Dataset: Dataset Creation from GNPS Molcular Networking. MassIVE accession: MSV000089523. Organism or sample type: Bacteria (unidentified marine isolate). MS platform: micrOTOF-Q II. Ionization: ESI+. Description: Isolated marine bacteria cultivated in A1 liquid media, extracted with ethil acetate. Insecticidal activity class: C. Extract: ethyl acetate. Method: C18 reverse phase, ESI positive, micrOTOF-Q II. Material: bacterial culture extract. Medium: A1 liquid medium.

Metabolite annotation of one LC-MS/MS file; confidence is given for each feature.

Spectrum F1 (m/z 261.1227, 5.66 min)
107.0488(999) <C7H7O+ hydroxybenzyl>; 261.1252(256) <C14H17N2O3+ (precursor)>;
136.0763(180) <C8H10NO+ tyrosine immonium>; 91.0501(124) <C2H7N2O2+>;
98.0555(114); 108.0533(103);
113.0712(63) <C5H9N2O+>; 119.0475(38) <C8H7O+>;
154.0736(25); 155.0816(23) <C7H11N2O2+>
ID: [M+H]+ of cyclo(tyrosyl-prolyl) (C14H16N2O3); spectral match. O=C1C(Cc2ccc(O)cc2)N=C(O)C2CCCN12

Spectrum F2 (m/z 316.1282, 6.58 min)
298.1173(999) <C16H16N3O3+ loss of H2O>; 270.1246(355) <C15H16N3O2+ loss of CH2O2>;
299.1253(256); 130.0626(96);
146.0597(92) <C9H8NO+>; 253.0938(85) <C15H13N2O2+ loss of CH5NO2>;
314.1238(85); 104.0526(80);
132.0453(75) <C8H6NO+>; 280.1051(72) <C16H14N3O2+ loss of 2 H2O>
ID: Ion C16H18N3O4+, likely [M+H]+ of C16H17N3O4; structure open. (p = 0.91).
Structure candidates for C16H17N3O4 [M+H]+, most likely first: Asperochramide D, O=C1NC(CC2(O)C(=O)Nc3ccccc32)C(=O)N2CCCC12, p=0.19 | O=C1C2CCCN2C(=O)C2(O)CC3(O)c4ccccc4NC3N12 (in silico), p=0.03 | O=C1C2C(O)C3(O)c4ccccc4NC3N2C(=O)C2CCCN12 (in silico), p=0.03 | something else, p=0.75

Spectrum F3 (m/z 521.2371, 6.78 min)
120.0801(999) <C8H10N+>; 261.1258(696) <C19H17O+>;
262.1277(174); 121.0827(79);
103.0527(55) <C8H7+>; 170.0806(38);
114.0544(27); 160.1115(27);
263.1302(20); 187.1275(17)
ID: Composition C28H33N4O6+; not identified further. (p = 0.98)

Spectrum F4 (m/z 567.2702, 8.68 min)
284.1386(999) <C16H18N3O2+>; 130.0645(618) <C9H8N+>;
285.1414(157); 131.0669(71);
132.0785(21); 286.1414(17)
ID: Composition C32H35N6O4+; not identified further. Class: Carboxylic acids and derivatives. (p = 1.00)

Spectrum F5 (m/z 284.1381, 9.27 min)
130.0645(999) <C9H8N+ indolylmethyl (quinolinium)>; 103.0534(160) <C8H7+>;
284.1378(112) <C16H18N3O2+ (precursor)>; 131.0670(107);
267.1125(88); 115.0573(37);
266.1275(31); 117.0552(24);
268.1191(19); 128.0514(19)
ID: [M+H]+ of cyclo(L-Trp-L-Pro) (C16H17N3O2); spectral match. O=C1NC(Cc2c[nH]c3ccccc23)C(=O)N2CCCC12

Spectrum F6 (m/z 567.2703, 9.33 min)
130.0646(999) <C9H8N+>; 284.1402(588);
285.1430(136); 131.0674(94);
132.0787(47) <C9H10N+>; 170.0612(23);
159.0925(16); 125.0704(16);
286.1446(15)
ID: Composition C32H35N6O4+; not identified further. Class: Carboxylic acids and derivatives. (p = 1.00)

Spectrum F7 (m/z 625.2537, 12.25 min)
488.1667(999) <C28H26NO7+>; 489.1787(315) <C31H25N2O4+>;
460.1776(310) <C27H26NO6+>; 282.0906(136) <C20H12NO+>;
323.0925(135); 625.2457(99) <C36H37N2O8+ (precursor)>;
121.0650(97) <C8H9O+>; 461.1724(82);
265.0819(77); 297.1106(65) <C18H17O4+>
ID: Ion C36H37N2O8+, likely [M+H]+ of C36H36N2O8; structure open. (p = 0.99).
Structure candidates for C36H36N2O8 [M+H]+, most likely first: Cannabisin D, COc1cc(C2c3cc(O)c(OC)cc3C=C(C(=O)NCCc3ccc(O)cc3)C2C(=O)NCCc2ccc(O)cc2)ccc1O, p=0.11 | COc1cc(C2c3cc(O)c(OC)cc3C(=CC(=O)NCCc3ccc(O)cc3)C2C(=O)NCCc2ccc(O)cc2)ccc1O, p=0.05 | Grossamide or its isomer, COc1cc(C2Oc3c(OC)cc(C=CC(=O)NCCc4ccc(O)cc4)cc3C2C(=O)NCCc2ccc(O)cc2)ccc1O, p=0.03 | COc1cc(C=C(C(=O)NCCc2ccc(O)cc2)C(=Cc2ccc(O)c(OC)c2)C(=O)NCCc2ccc(O)cc2)ccc1O, p=0.03 | something else, p=0.78

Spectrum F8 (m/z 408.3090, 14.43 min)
354.2794(999) <C24H36NO+ loss of 3 H2O>; 337.2523(491) <C24H33O+ loss of H9NO3>;
355.2808(228); 319.2424(153) <C24H31+ loss of H11NO4>;
372.2895(127) <C24H38NO2+ loss of 2 H2O>; 338.2564(112);
105.0688(100) <C8H9+>; 119.0842(91) <C9H11+>;
107.0860(60) <C8H11+>; 100.0739(50) <C5H10NO+>
ID: Composition C24H42NO4+; not identified further. (p = 1.00)

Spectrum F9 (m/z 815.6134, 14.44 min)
408.3095(999) <C24H42NO4+>; 354.2773(572) <C24H36NO+>;
409.3141(534) <C21H45O7+>; 355.2815(422) <C21H39O4+>;
337.2513(319) <C24H33O+>; 372.2875(280) <C24H38NO2+>;
338.2563(186); 390.2976(148) <C24H40NO3+>;
410.3137(128); 373.2949(118) <C21H41O5+>
ID: Composition C48H83N2O8+; not identified further. (p = 0.92)

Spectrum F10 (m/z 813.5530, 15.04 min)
389.2692(999) <C24H37O4+>; 353.2480(941);
390.2715(606); 354.2501(538);
371.2586(446) <C24H35O3+>; 335.2378(291);
372.2600(233); 336.2388(202);
271.1667(135) <C18H23O2+>; 317.2255(127) <C24H29+>
ID: Composition C48H77O10+; not identified further. (p = 1.00)

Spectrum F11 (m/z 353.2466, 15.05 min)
353.2460(999) <C24H33O2+ (precursor)>; 335.2371(516) <C24H31O+ loss of H2O>;
271.1700(395) <C18H23O2+ loss of C6H10>; 317.2302(353);
297.1886(266); 272.1713(172);
336.2369(168); 285.1806(160) <C19H25O2+ loss of C5H8>;
105.0691(123) <C8H9+>; 318.2270(103)
ID: Composition C24H33O2+; not identified further. Possibly formed in the source. (p = 0.95)

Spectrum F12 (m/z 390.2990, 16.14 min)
309.2585(999) <C23H33+ loss of CH7NO3>; 355.2643(958) <C24H35O2+ loss of H2O + NH3>;
390.2966(387) <C24H40NO3+ (precursor)>; 373.2732(349) <C24H37O3+ loss of NH3>;
337.2488(253) <C24H33O+ loss of 2 H2O + NH3>; 310.2587(226);
105.0705(189) <C8H9+>; 356.2679(163);
374.2711(131) <C23H36NO3+ loss of CH4>; 107.0852(115) <C8H11+>
ID: Composition C24H40NO3+; not identified further. (p = 0.99)

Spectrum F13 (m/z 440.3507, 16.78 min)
440.3517(999) <C29H46NO2+ (precursor)>; 380.3319(320) <C27H42N+ loss of C2H4O2>;
98.0930(89); 381.3342(88);
99.0974(8); 382.3471(8);
126.1287(8); 365.3038(6);
364.2986(5)
ID: Ion C29H46NO2+, likely [M+H]+ of C29H45NO2; structure open. (p = 0.98).
Structure candidates for C29H45NO2 [M+H]+, most likely first: CC(=O)OC1CCC2(C)C(=CCC3C2CCC2(C)C3CC3C2C(C)C2CCC(C)CN23)C1, p=0.10 | CC(=O)OC1CC2C3CC=C4CC=CCC4(C)C3CCC2(C)C1C(C)C1CCC(C)CN1 (in silico), p=0.03 | something else, p=0.87

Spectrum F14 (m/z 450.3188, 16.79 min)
414.3010(999) <C26H40NO3+ loss of 2 H2O>; 415.3037(282);
339.2667(149) <C24H35O+>; 321.2561(69) <C24H33+>;
432.3122(68) <C26H42NO4+ loss of H2O>; 416.3037(64);
105.0702(53) <C8H9+>; 107.0835(47) <C8H11+>;
119.0856(28); 340.2682(26)
ID: Glycoursodeoxycholic acid, CC(CCC(=O)NCC(=O)O)C1CCC2C3C(O)CC4CC(O)CCC4(C)C3CCC12C or a close isomer (C26H43NO5, [M+H]+). (p = 1.00).
Structure candidates for C26H43NO5 [M+H]+, most likely first: glycodeoxycholic acid, CC(CCC(=O)NCC(=O)O)C1CCC2C3CCC4CC(O)CCC4(C)C3CC(O)C12C, p=0.30 | Glycoursodeoxycholic acid, CC(CCC(=O)NCC(=O)O)C1CCC2C3C(O)CC4CC(O)CCC4(C)C3CCC12C, p=0.05 | something else, p=0.65

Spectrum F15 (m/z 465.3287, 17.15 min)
430.2953(999) <C26H40NO4+ loss of H2O + NH3>; 412.2850(988) <C26H38NO3+ loss of 2 H2O + NH3>;
413.2859(268); 431.2984(262);
337.2528(137) <C24H33O+>; 397.3061(110) <C22H41N2O4+ loss of C4H4O>;
355.2631(94) <C24H35O2+>; 415.3222(83);
414.2938(61); 105.0685(56) <C8H9+>
ID: Ion C26H45N2O5+, likely [M+NH4]+ of C26H41NO5; structure open. Class: Steroids and steroid derivatives. (p = 0.97)

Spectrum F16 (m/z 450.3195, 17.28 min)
414.3009(999) <C26H40NO3+ loss of 2 H2O>; 415.3033(246);
339.2665(196) <C24H35O+>; 321.2588(73);
105.0688(66) <C8H9+>; 107.0857(55) <C8H11+>;
416.3078(50); 340.2704(48);
119.0841(42) <C9H11+>; 432.3109(36)
ID: Composition C26H44NO5+; not identified further. (p = 1.00)

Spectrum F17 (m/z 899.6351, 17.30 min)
451.3249(999); 450.3196(956) <C26H44NO5+>;
414.2994(615) <C26H40NO3+>; 415.3009(567);
452.3246(477); 416.3071(305);
433.3150(285); 339.2677(170) <C24H35O+>;
340.2733(145); 432.3188(142)
ID: Composition C52H87N2O10+; not identified further. Class: Steroids and steroid derivatives. (p = 1.00)

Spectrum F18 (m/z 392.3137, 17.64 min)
356.2948(999) <C24H38NO+ loss of 2 H2O>; 339.2679(309) <C24H35O+ loss of 2 H2O + NH3>;
357.2983(285); 321.2566(119) <C24H33+ loss of H9NO3>;
340.2709(99); 105.0708(89) <C8H9+>;
107.0846(63) <C8H11+>; 119.0842(51) <C9H11+>;
109.0992(48) <C8H13+>; 95.0801(36)
ID: Ion C24H42NO3+, likely [M+H]+ of C24H41NO3; structure open. (p = 0.98).
Structure candidates for C24H41NO3 [M+H]+, most likely first: CC(CCC(N)=O)C1CCC2C3CCC4CC(O)CCC4(C)C3CC(O)C12C, p=0.18 | CC(CCC(N)=O)C1CCC2C3C(O)CC4CC(O)CCC4(C)C3CCC12C, p=0.11 | CC(CCC(N)=O)C1CCC2C3CC(O)C4CC(O)CCC4(C)C3CCC12C (in silico), p=0.04 | something else, p=0.67

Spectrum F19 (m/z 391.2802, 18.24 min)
355.2647(999) <C24H35O2+ loss of 2 H2O>; 337.2516(493) <C24H33O+ loss of 3 H2O>;
356.2666(260); 338.2534(138);
373.2777(135); 319.2436(126) <C24H31+ loss of H8O4>;
374.2783(75); 107.0793(70);
119.0832(54) <C9H11+>; 105.0689(50) <C8H9+>
ID: Composition C24H39O4+; not identified further. Possibly formed in the source. (p = 1.00)

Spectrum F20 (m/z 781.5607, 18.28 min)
391.2844(999) <C24H39O4+>; 373.2745(593) <C24H37O3+>;
355.2620(457) <C24H35O2+>; 357.2760(452) <C24H37O2+>;
392.2862(306); 337.2534(210);
375.2885(206) <C24H39O3+>; 374.2776(205);
356.2694(138); 358.2820(108)
ID: Composition C48H77O8+; not identified further. (p = 1.00)

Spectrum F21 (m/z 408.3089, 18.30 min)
355.2642(999) <C24H35O2+ loss of 2 H2O + NH3>; 373.2747(874) <C24H37O3+ loss of H2O + NH3>;
337.2594(355); 356.2697(261);
374.2790(188); 391.2833(171) <C24H39O4+ loss of NH3>;
357.2756(159); 105.0661(114);
338.2483(77) <C23H32NO+ loss of CH10O3>; 119.0827(60)
ID: Composition C24H42NO4+; not identified further. Class: Steroids and steroid derivatives. (p = 1.00)

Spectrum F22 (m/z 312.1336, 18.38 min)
266.1291(999) <C16H16N3O+ loss of CH2O2>; 312.1359(353) <C17H18N3O3+ (precursor)>;
267.1320(222); 140.0488(148) <C10H6N+>;
295.0594(126); 167.0627(103);
168.0635(21); 296.0711(20);
141.0533(19); 185.0826(17)
ID: Ion C17H18N3O3+, likely [M+H]+ of C17H17N3O3; structure open. (p = 1.00).
Structure candidates for C17H17N3O3 [M+H]+, most likely first: CC(C)C(NC(=O)c1cc2c(cn1)[nH]c1ccccc12)C(=O)O, p=0.46 | something else, p=0.54

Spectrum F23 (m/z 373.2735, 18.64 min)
355.2642(999) <C24H35O2+ loss of H2O>; 105.0661(355);
309.2547(314) <C23H33+ loss of CH2O2 + H2O>; 356.2666(204);
310.2599(145); 337.2492(140) <C24H33O+ loss of 2 H2O>;
338.2501(137); 373.2743(119) <C24H37O3+ (precursor)>;
107.0799(86); 353.2402(84)
ID: Composition C24H37O3+; not identified further. (p = 0.98)

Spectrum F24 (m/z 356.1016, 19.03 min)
356.1029(999) <C21H14N3O3+ (precursor)>; 310.0966(851) <C20H12N3O+ loss of CH2O2>;
328.1074(342) <C20H14N3O2+ loss of CO>; 281.0978(284);
282.1009(235) <C19H12N3+ loss of C2H2O3>; 311.1009(218);
338.0924(195) <C21H12N3O2+ loss of H2O>; 255.0934(111) <C18H11N2+>;
329.1069(110); 283.1017(98)
ID: Ion C21H14N3O3+, likely [M+H]+ of C21H13N3O3; structure open. (p = 0.96).
Structure candidates for C21H13N3O3 [M+H]+, most likely first: O=C(O)c1cc2c([nH]c3ccccc32)c(=O)c(-c2c[nH]c3ccccc23)n1, p=0.33 | Pityriacitrin B, O=C(O)c1cc2c([nH]c3ccccc32)c(C(=O)c2c[nH]c3ccccc23)n1, p=0.04 | something else, p=0.63

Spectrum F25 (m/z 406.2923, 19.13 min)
371.2581(999) <C24H35O3+ loss of H2O + NH3>; 325.2526(291) <C23H33O+ loss of CH7NO3>;
372.2609(253); 353.2477(185) <C24H33O2+ loss of 2 H2O + NH3>;
389.2670(170) <C24H37O4+ loss of NH3>; 105.0697(69) <C8H9+>;
326.2542(69); 335.2354(49) <C24H31O+ loss of H9NO3>;
390.2718(45); 354.2495(44)
ID: Ion C24H40NO4+, likely [M+NH4]+ of C24H36O4; structure open. (p = 0.96).
Structure candidates for C24H36O4 [M+NH4]+, most likely first: 3,12-Diketocholanic acid, CC(CCC(=O)O)C1CCC2C3CCC4CC(=O)CCC4(C)C3CC(=O)C12C, p=0.45 | 3,7-Diketocholanic acid, CC(CCC(=O)O)C1CCC2C3C(=O)CC4CC(=O)CCC4(C)C3CCC12C, p=0.07 | something else, p=0.48

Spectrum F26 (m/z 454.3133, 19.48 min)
355.2620(999) <C24H35O2+ loss of CH9NO4>; 401.2691(404) <C25H37O4+ loss of 2 H2O + NH3>;
356.2640(196); 402.2738(123);
373.2701(105) <C24H37O3+ loss of CH7NO3>; 454.3157(93) <C25H44NO6+ (precursor)>;
357.2642(39); 452.3186(29);
337.2527(27); 403.2723(26)
ID: Ion C25H44NO6+, likely [M+NH4]+ of C25H40O6; structure open. (p = 0.98).
Structure candidates for C25H40O6 [M+NH4]+, most likely first: CC(CCC(=O)O)C1CCC2C3C(O)CC4CC(OC=O)CCC4(C)C3CC(O)C12C (in silico), p=0.08 | CC(CC(C(=O)O)C(=O)O)C1CCC2C3CCC4CC(O)CCC4(C)C3CC(O)C12C, p=0.06 | something else, p=0.86

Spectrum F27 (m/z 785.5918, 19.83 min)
357.2791(999) <C24H37O2+>; 358.2820(426);
375.2881(178) <C24H39O3+>; 376.2907(69);
359.2845(54); 339.2686(31);
275.2022(27); 135.1149(23);
109.1003(20); 121.0984(19)
ID: Composition C48H81O8+; not identified further. Class: Steroids and steroid derivatives. (p = 1.00).
Structure candidates for C24H40O4 [2M+H]+, most likely first: ChenoDeoxyCholic acid, CC(CCC(=O)O)C1CCC2C3C(O)CC4CC(O)CCC4(C)C3CCC12C, p=0.30 | Hyodeoxycholic acid, CC(CCC(=O)O)C1CCC2C3CC(O)C4CC(O)CCC4(C)C3CCC12C, p=0.06 | something else, p=0.64

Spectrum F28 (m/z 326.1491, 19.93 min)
280.1449(999) <C17H18N3O+ loss of CH2O2>; 326.1497(377) <C18H20N3O3+ (precursor)>;
281.1467(218); 167.0615(92) <C11H7N2+>;
140.0503(75) <C10H6N+>; 185.0718(32);
282.1490(30); 262.1323(20);
141.0531(12)
ID: Ion C18H20N3O3+, likely [M+H]+ of C18H19N3O3; structure open. (p = 1.00).
Structure candidates for C18H19N3O3 [M+H]+, most likely first: CC(C)CC(NC(=O)c1cc2c(cn1)[nH]c1ccccc12)C(=O)O, p=0.09 | CCC(C)C(NC(=O)c1cc2c(cn1)[nH]c1ccccc12)C(=O)O, p=0.05 | something else, p=0.86

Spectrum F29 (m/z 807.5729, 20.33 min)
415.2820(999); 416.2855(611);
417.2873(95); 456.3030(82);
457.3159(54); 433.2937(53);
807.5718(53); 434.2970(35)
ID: Composition C48H80NaO8+; not identified further. (p = 0.97)

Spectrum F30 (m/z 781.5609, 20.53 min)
373.2750(999) <C24H37O3+>; 355.2642(834) <C24H35O2+>;
374.2772(405); 337.2524(345) <C24H33O+>;
356.2663(305); 357.2776(267) <C24H37O2+>;
781.5596(103) <C48H77O8+ (precursor)>; 375.2829(103);
338.2552(99); 319.2426(53)
ID: Composition C48H77O8+; not identified further. Class: Steroids and steroid derivatives. (p = 1.00)
